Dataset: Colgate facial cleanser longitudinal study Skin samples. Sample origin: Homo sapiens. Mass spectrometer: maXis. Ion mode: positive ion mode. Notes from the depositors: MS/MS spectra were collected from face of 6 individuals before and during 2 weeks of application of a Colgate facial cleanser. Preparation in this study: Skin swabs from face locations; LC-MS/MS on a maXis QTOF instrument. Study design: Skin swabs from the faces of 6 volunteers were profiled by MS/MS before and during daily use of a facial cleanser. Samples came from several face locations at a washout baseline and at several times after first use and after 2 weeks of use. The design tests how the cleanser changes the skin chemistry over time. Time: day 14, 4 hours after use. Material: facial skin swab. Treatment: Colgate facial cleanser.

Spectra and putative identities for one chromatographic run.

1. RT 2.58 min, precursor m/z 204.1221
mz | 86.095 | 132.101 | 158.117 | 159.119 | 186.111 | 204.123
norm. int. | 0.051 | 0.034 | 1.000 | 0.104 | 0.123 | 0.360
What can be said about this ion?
Ion formula C9H18NO4+; adduct and structure open. Class: Carboxylic acids and derivatives. Confidence 0.92.
Annotated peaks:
204.123 precursor
186.111 C9H16NO3+ (loss of H2O)
158.117 C8H16NO2+ (loss of CH2O2)
86.095 C5H12N+

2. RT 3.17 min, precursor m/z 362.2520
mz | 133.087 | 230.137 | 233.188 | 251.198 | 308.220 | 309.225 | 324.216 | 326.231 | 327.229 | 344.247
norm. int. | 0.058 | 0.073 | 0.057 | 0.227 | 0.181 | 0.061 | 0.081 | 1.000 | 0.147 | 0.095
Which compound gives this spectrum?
Likely formula C18H35NO6 ([M+H]+, ion C18H36NO6+). Class: Carboxylic acids and derivatives. Confidence 0.96.
Possible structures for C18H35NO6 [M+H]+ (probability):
O=C(O)CNC(=O)CCCCCCCC(O)C(O)CCCCCCO (in silico) 17%
something else 83%
Annotated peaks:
326.231 C18H32NO4+ (loss of 2 H2O)
308.220 C18H30NO3+ (loss of 3 H2O)
233.188 C16H25O+
230.137 C11H20NO4+

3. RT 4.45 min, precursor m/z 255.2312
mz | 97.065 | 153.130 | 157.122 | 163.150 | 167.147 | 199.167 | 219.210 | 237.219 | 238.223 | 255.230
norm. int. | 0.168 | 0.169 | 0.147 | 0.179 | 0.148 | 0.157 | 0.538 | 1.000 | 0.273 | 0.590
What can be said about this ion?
Ion formula C16H31O2+; adduct and structure open. Class: Lactones. Confidence 1.00.
Annotated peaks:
255.230 precursor
237.219 C16H29O+ (loss of H2O)
219.210 C16H27+ (loss of 2 H2O)
199.167 C12H23O2+ (loss of C4H8)
157.122 C9H17O2+ (loss of C7H14)
97.065 C6H9O+

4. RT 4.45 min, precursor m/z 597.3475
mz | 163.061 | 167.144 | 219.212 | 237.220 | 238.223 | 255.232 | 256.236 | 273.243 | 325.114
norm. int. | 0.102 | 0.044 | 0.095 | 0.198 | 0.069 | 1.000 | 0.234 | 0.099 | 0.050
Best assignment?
Likely formula C28H52O13 ([M+H]+, ion C28H53O13+). Confidence 0.96.
Annotated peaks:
325.114 C12H21O10+
273.243 C16H33O3+
255.232 C16H31O2+
237.220 C16H29O+
167.144 C11H19O+
163.061 C6H11O5+

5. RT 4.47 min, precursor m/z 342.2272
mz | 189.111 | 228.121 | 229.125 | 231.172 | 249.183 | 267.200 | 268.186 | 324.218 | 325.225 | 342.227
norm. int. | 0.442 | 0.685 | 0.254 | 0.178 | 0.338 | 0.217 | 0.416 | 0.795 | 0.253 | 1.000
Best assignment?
Likely formula C18H31NO5 ([M+H]+, ion C18H32NO5+). Confidence 0.85.
Annotated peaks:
342.227 precursor
324.218 C18H30NO4+ (loss of H2O)
249.183 C16H25O2+ (loss of C2H7NO3)
231.172 C16H23O+
228.121 C11H18NO4+
189.111 C9H17O4+

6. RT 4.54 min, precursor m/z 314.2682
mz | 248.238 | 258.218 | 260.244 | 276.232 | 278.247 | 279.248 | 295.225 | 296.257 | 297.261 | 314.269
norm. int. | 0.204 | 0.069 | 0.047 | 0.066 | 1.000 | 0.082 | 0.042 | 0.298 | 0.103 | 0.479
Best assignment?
Likely formula C18H35NO3 ([M+H]+, ion C18H36NO3+). Confidence 0.94.
Annotated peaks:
314.269 precursor
296.257 C18H34NO2+ (loss of H2O)
278.247 C18H32NO+ (loss of 2 H2O)
248.238 C17H30N+ (loss of CH6O3)

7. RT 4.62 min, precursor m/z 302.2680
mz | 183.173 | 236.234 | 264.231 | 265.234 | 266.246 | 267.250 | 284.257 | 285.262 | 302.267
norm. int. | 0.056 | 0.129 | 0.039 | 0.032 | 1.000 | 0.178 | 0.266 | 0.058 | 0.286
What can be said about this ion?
Ion formula C17H36NO3+; adduct and structure open. Confidence 1.00.
Annotated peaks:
302.267 precursor
284.257 C17H34NO2+ (loss of H2O)
266.246 C17H32NO+ (loss of 2 H2O)
183.173 C12H23O+

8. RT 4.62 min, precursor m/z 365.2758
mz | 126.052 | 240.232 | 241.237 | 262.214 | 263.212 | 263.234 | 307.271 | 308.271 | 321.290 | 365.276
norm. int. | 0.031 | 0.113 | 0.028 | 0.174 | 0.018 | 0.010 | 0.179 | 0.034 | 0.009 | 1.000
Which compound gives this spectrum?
Lauramidopropyl betaine, CCCCCCCCCCCC(=O)NCCC[N+](C)(C)CC(=O)[O-] or a close isomer (C19H38N2O3, [M+Na]+). Class: Carboxylic acids and derivatives. Confidence 0.95.
Possible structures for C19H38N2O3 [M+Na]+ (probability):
Lauramidopropyl betaine, CCCCCCCCCCCC(=O)NCCC[N+](C)(C)CC(=O)[O-] 95%
something else 5%
Annotated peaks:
365.276 precursor
263.212 C16H27N2O+
240.232 C15H30NO+
126.052 C4H9NNaO2+

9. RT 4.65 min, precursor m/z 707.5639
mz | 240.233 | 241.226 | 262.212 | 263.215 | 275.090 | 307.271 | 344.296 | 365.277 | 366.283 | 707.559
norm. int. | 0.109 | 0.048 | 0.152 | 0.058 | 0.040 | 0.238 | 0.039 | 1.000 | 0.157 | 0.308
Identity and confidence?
Ion formula C38H76N4NaO6+; adduct and structure open. Class: Carboxylic acids and derivatives. Confidence 0.98.
Annotated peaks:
707.559 precursor
241.226 C14H29N2O+
240.233 C15H30NO+

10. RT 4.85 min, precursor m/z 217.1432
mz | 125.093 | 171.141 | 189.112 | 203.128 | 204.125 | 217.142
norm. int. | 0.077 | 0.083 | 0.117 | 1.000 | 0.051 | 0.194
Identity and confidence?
Likely formula C11H20O4 ([M+H]+, ion C11H21O4+). Confidence 0.99.
Possible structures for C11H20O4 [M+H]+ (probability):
Dimethyl azelate, COC(=O)CCCCCCCC(=O)OC 41%
Undecanedioic acid, O=C(O)CCCCCCCCCC(=O)O 6%
10-Methoxy-10-oxodecanoic acid, COC(=O)CCCCCCCCC(=O)O 4%
something else 49%
Annotated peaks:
217.142 precursor
203.128 C10H19O4+ (loss of CH2)
189.112 C9H17O4+ (loss of C2H4)

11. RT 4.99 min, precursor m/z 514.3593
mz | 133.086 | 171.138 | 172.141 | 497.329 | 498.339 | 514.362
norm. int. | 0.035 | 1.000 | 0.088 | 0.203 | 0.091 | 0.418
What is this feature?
Likely formula C24H48O10 ([M+NH4]+, ion C24H52NO10+). Class: Fatty Acyls. Confidence 0.97.
Possible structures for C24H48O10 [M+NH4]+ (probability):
CCCCCCCC(=O)OCCOCCOCCOCCOCCOCCOCCOCCO 42%
CCCCC(CC)C(=O)OCCOCCOCCOCCOCCOCCOCCOCCO 23%
something else 35%
Annotated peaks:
514.362 precursor
497.329 C24H49O10+ (loss of NH3)
171.138 C10H19O2+

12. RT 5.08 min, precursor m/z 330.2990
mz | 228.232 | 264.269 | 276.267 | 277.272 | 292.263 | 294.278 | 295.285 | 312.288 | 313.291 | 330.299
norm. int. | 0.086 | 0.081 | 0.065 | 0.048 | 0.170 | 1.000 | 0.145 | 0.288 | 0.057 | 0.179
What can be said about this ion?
Ion formula C19H40NO3+; adduct and structure open. Confidence 1.00.
Annotated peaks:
330.299 precursor
312.288 C19H38NO2+ (loss of H2O)
294.278 C19H36NO+ (loss of 2 H2O)
276.267 C19H34N+ (loss of 3 H2O)
264.269 C18H34N+ (loss of CH6O3)
228.232 C14H30NO+

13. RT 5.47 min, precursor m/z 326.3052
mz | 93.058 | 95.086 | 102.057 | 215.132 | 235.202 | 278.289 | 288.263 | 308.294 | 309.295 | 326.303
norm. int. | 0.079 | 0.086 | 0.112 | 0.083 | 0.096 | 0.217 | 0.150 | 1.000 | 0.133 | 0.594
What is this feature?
Ion formula C20H40NO2+; adduct and structure open. Confidence 0.99.
Annotated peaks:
326.303 precursor
308.294 C20H38NO+ (loss of H2O)
95.086 C7H11+

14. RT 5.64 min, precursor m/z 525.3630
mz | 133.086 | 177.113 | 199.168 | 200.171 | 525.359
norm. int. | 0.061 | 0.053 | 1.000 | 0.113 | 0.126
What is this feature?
Ion formula C26H53O10+; adduct and structure open. Class: Fatty Acyls. Confidence 0.99.
Annotated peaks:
525.359 precursor
199.168 C12H23O2+
177.113 C8H17O4+
133.086 C6H13O3+

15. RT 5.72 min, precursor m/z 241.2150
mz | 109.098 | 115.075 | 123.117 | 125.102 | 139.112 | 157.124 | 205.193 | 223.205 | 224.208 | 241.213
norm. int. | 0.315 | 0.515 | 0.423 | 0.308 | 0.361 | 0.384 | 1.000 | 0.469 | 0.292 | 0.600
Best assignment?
Likely formula C15H28O2 ([M+H]+, ion C15H29O2+). Class: Lactones. Confidence 0.96.
Possible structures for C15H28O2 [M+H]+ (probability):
5-undecyloxolan-2-one, CCCCCCCCCCCC1CCC(=O)O1 38%
4-[2-(4-hydroxycyclohexyl)propan-2-yl]cyclohexan-1-ol, CC(C)(C1CCC(O)CC1)C1CCC(O)CC1 4%
something else 58%
Annotated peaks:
241.213 precursor
223.205 C15H27O+ (loss of H2O)
205.193 C15H25+ (loss of 2 H2O)
139.112 C9H15O+
123.117 C9H15+
115.075 C6H11O2+

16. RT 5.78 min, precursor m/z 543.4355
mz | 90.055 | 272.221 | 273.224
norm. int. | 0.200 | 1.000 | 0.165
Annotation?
Ion formula C30H59N2O6+; adduct and structure open. Class: Carboxylic acids and derivatives. Confidence 0.99.
Annotated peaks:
272.221 C15H30NO3+
90.055 C3H8NO2+

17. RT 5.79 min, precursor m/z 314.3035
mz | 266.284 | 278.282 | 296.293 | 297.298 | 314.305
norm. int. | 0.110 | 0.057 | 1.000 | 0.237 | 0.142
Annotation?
Likely formula C19H39NO2 ([M+H]+, ion C19H40NO2+). Confidence 0.99.
Annotated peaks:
314.305 precursor
296.293 C19H38NO+ (loss of H2O)
278.282 C19H36N+ (loss of 2 H2O)
266.284 C18H36N+ (loss of CH4O2)

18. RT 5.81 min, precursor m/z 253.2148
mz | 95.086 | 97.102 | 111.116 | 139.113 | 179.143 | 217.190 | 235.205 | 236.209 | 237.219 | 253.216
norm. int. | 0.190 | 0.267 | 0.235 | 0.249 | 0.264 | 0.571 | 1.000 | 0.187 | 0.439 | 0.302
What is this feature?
Ion formula C16H29O2+; adduct and structure open. Confidence 0.91.
Annotated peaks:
253.216 precursor
235.205 C16H27O+ (loss of H2O)
179.143 C12H19O+ (loss of C4H10O)
111.116 C8H15+
95.086 C7H11+

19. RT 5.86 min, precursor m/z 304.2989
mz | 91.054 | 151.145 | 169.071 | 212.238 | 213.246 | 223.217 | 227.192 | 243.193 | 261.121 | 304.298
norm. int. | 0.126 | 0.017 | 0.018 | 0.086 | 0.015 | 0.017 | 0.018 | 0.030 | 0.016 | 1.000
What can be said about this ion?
Ion formula C21H38N+; adduct and structure open. Class: Benzene and substituted derivatives. Confidence 0.95.
Annotated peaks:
304.298 precursor
212.238 C14H30N+ (loss of C7H8)
91.054 C7H7+

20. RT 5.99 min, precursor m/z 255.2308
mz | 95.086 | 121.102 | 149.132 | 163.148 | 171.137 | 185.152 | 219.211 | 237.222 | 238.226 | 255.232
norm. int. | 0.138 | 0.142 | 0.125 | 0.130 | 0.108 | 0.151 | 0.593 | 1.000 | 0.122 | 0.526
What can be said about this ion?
[M+H]+ of FA 16:1, C16H30O2. Confidence 0.93.
Annotated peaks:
255.232 precursor
237.222 C16H29O+ (loss of H2O)
219.211 C16H27+ (loss of 2 H2O)
185.152 C11H21O2+ (loss of C5H10)
171.137 C10H19O2+ (loss of C6H12)
121.102 C9H13+
95.086 C7H11+

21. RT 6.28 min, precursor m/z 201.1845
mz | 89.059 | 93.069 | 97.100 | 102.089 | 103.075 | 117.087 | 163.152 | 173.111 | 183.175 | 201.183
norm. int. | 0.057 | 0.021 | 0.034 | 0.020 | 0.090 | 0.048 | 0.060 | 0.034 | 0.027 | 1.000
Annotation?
Likely formula C12H24O2 ([M+H]+, ion C12H25O2+). Class: Fatty Acyls. Confidence 0.96.
Possible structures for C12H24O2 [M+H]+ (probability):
Methyl undecanoate, CCCCCCCCCCC(=O)OC 35%
Dodecanoic acid, CCCCCCCCCCCC(=O)O 16%
Decyl acetate, CCCCCCCCCCOC(C)=O 7%
something else 42%
Annotated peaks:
201.183 precursor
183.175 C12H23O+ (loss of H2O)
103.075 C5H11O2+ (loss of C7H14)
97.100 C7H13+
93.069 C7H9+

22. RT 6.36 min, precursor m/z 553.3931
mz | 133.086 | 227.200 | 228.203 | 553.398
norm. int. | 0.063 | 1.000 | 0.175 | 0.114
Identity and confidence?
Ion formula C28H57O10+; adduct and structure open. Confidence 0.99.
Annotated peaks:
553.398 precursor
227.200 C14H27O2+
133.086 C6H13O3+

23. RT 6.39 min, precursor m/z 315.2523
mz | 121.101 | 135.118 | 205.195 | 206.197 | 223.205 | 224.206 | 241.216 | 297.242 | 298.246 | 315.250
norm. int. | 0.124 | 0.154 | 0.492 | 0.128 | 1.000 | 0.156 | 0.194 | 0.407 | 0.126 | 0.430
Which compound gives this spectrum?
Likely formula C18H34O4 ([M+H]+, ion C18H35O4+). Class: Glycerolipids. Confidence 0.92.
Annotated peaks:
315.250 precursor
297.242 C18H33O3+ (loss of H2O)
241.216 C15H29O2+ (loss of C3H6O2)
223.205 C15H27O+ (loss of C3H8O3)
205.195 C15H25+
121.101 C9H13+

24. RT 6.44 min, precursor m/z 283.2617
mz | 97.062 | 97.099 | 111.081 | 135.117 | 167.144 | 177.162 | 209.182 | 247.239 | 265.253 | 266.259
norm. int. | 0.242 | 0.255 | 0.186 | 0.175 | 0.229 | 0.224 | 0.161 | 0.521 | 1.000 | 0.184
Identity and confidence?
Ion formula C18H35O2+; adduct and structure open. Confidence 0.99.
Annotated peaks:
265.253 C18H33O+ (loss of H2O)
135.117 C10H15+
111.081 C7H11O+

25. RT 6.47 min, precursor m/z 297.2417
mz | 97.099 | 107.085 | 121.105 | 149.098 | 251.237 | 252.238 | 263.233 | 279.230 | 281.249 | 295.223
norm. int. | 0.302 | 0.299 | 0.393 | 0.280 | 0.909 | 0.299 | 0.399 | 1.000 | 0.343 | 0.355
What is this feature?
Ion formula C18H33O3+; adduct and structure open. Confidence 0.99.
Annotated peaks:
279.230 C18H31O2+ (loss of H2O)
251.237 C17H31O+ (loss of CH2O2)
107.085 C8H11+

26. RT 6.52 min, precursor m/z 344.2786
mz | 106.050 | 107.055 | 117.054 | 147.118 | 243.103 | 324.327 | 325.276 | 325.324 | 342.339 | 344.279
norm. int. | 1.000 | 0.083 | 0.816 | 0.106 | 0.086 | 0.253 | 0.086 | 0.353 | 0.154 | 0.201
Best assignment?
Ion formula C19H38NO4+; adduct and structure open. Confidence 0.99.
Annotated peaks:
344.279 precursor
117.054 C5H9O3+
106.050 C3H8NO3+

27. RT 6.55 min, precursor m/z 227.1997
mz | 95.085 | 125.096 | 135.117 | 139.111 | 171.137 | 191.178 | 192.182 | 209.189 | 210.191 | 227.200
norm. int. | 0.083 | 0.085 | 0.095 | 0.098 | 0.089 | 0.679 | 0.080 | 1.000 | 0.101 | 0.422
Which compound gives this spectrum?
Ion formula C14H27O2+; adduct and structure open. Class: Lactones. Confidence 1.00.
Annotated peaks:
227.200 precursor
209.189 C14H25O+ (loss of H2O)
191.178 C14H23+ (loss of 2 H2O)
171.137 C10H19O2+ (loss of C4H8)
139.111 C9H15O+ (loss of C5H12O)
125.096 C8H13O+
95.085 C7H11+

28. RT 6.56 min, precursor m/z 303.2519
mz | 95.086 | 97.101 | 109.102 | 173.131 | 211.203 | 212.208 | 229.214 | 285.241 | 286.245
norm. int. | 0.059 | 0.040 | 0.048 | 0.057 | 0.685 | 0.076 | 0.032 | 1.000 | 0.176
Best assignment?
[M+H]+ of C17H34O4. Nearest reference: MG 14:0; the fit is partial. Belongs to monoacylglycerol.
Annotated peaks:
285.241 C17H33O3+ (loss of H2O)
229.214 C14H29O2+ (loss of C3H6O2)
211.203 C14H27O+ (loss of C3H8O3)
109.102 C8H13+
97.101 C7H13+
95.086 C7H11+

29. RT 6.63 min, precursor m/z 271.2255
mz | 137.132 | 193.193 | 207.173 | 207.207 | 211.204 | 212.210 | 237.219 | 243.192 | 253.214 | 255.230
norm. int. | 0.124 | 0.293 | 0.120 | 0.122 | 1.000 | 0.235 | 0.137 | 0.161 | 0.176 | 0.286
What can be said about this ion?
Ion formula C16H31O3+; adduct and structure open. Confidence 0.98.
Annotated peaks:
253.214 C16H29O2+ (loss of H2O)
211.204 C14H27O+ (loss of C2H4O2)
207.173 C14H23O+ (loss of C2H8O2)
137.132 C10H17+

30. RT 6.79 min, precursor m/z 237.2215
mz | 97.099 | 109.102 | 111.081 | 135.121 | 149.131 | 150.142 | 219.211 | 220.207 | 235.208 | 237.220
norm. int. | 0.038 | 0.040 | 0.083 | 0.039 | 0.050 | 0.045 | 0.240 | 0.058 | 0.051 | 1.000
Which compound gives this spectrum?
Ion formula C16H29O+; adduct and structure open. Possibly formed in the source. Confidence 0.99.
Annotated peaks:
237.220 precursor
219.211 C16H27+ (loss of H2O)
149.131 C11H17+ (loss of C5H12O)
111.081 C7H11O+
109.102 C8H13+

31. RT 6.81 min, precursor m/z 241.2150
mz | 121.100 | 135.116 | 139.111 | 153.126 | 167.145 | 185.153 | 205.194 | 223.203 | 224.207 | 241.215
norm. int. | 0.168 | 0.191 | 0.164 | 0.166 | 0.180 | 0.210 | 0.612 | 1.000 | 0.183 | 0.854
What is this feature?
Likely formula C15H28O2 ([M+H]+, ion C15H29O2+). Confidence 0.93.
Annotated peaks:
241.215 precursor
223.203 C15H27O+ (loss of H2O)
205.194 C15H25+ (loss of 2 H2O)
185.153 C11H21O2+ (loss of C4H8)
153.126 C10H17O+ (loss of C5H12O)
139.111 C9H15O+
121.100 C9H13+

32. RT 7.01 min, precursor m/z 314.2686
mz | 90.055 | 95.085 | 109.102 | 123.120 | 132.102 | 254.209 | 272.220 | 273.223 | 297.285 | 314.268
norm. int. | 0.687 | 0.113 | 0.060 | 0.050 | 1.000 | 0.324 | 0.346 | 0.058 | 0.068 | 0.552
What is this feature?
Likely formula C18H35NO3 ([M+H]+, ion C18H36NO3+). Class: Carboxylic acids and derivatives. Confidence 0.95.
Possible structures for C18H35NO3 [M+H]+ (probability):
propan-2-yl 2-[dodecanoyl(methyl)amino]acetate, CCCCCCCCCCCC(=O)N(C)CC(=O)OC(C)C 30%
propyl 2-[dodecanoyl(methyl)amino]acetate, CCCCCCCCCCCC(=O)N(C)CC(=O)OCCC 5%
carboxymethyl-dodecanoyl-methyl-propan-2-ylazanium, CCCCCCCCCCCC(=O)[N+](C)(CC(=O)[O-])C(C)C 3%
something else 62%
Annotated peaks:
314.268 precursor
272.220 C15H30NO3+ (loss of C3H6)
254.209 C15H28NO2+ (loss of C3H8O)
132.102 C6H14NO2+
109.102 C8H13+
95.085 C7H11+
90.055 C3H8NO2+

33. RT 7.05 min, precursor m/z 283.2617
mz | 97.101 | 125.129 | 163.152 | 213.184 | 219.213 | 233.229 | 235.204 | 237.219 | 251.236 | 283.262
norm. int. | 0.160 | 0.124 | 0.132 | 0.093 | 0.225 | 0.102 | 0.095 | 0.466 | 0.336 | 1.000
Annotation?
Ion formula C18H35O2+; adduct and structure open. Class: Fatty Acyls. Confidence 0.97.
Annotated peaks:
283.262 precursor
251.236 C17H31O+ (loss of CH4O)
237.219 C16H29O+ (loss of C2H6O)
235.204 C16H27O+ (loss of C2H8O)
213.184 C13H25O2+ (loss of C5H10)
97.101 C7H13+

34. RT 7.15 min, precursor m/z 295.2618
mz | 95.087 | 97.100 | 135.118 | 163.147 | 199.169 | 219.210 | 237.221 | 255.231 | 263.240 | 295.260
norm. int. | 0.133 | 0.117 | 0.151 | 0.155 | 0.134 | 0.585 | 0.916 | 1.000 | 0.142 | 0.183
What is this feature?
Ion formula C19H35O2+; adduct and structure open. Confidence 0.94.
Annotated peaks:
295.260 precursor
255.231 C16H31O2+ (loss of C3H4)
237.221 C16H29O+ (loss of C3H6O)
219.210 C16H27+ (loss of C3H8O2)
199.169 C12H23O2+ (loss of C7H12)
163.147 C12H19+
97.100 C7H13+

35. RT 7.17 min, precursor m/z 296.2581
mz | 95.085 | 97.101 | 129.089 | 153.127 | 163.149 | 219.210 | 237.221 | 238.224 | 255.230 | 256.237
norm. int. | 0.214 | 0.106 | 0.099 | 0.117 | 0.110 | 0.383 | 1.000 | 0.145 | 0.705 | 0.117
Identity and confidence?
Ion formula C18H34NO2+; adduct and structure open. This ion alone may not settle the call. Confidence 0.97.
Annotated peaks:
255.230 C16H31O2+ (loss of C2H3N)
237.221 C16H29O+ (loss of C2H5NO)
219.210 C16H27+ (loss of C2H7NO2)
153.127 C10H17O+
97.101 C7H13+
95.085 C7H11+

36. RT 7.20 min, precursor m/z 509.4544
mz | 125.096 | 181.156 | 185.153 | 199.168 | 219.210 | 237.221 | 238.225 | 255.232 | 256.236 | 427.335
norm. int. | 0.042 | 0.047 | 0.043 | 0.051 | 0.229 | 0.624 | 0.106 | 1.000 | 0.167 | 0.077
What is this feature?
Ion formula C32H61O4+; adduct and structure open. Confidence 1.00.
Annotated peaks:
255.232 C16H31O2+
237.221 C16H29O+
219.210 C16H27+
199.168 C12H23O2+
185.153 C11H21O2+
125.096 C8H13O+

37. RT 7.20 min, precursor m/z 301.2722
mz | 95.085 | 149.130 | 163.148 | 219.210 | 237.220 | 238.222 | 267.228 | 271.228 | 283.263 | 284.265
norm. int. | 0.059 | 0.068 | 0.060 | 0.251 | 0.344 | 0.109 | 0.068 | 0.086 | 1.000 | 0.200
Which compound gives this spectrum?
Likely formula C18H36O3 ([M+H]+, ion C18H37O3+). Class: Fatty Acyls. Confidence 0.97.
Possible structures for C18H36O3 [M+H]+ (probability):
ethyl 16-hydroxyhexadecanoate, CCOC(=O)CCCCCCCCCCCCCCCO 6%
ethyl 3-hydroxyhexadecanoate, CCCCCCCCCCCCCC(O)CC(=O)OCC 5%
something else 89%
Annotated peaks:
283.263 C18H35O2+ (loss of H2O)
271.228 C16H31O3+ (loss of C2H6)
237.220 C16H29O+ (loss of C2H8O2)
219.210 C16H27+ (loss of C2H10O3)
163.148 C12H19+
95.085 C7H11+

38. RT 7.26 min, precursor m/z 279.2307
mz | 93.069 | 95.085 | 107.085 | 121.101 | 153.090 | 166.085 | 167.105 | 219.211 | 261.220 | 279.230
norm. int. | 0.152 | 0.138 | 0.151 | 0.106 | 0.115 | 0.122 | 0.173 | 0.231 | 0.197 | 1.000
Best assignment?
Ion formula C18H31O2+; adduct and structure open. Confidence 1.00.
Annotated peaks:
279.230 precursor
261.220 C18H29O+ (loss of H2O)
219.211 C16H27+ (loss of C2H4O2)
167.105 C10H15O2+
153.090 C9H13O2+
121.101 C9H13+
107.085 C8H11+
95.085 C7H11+
93.069 C7H9+
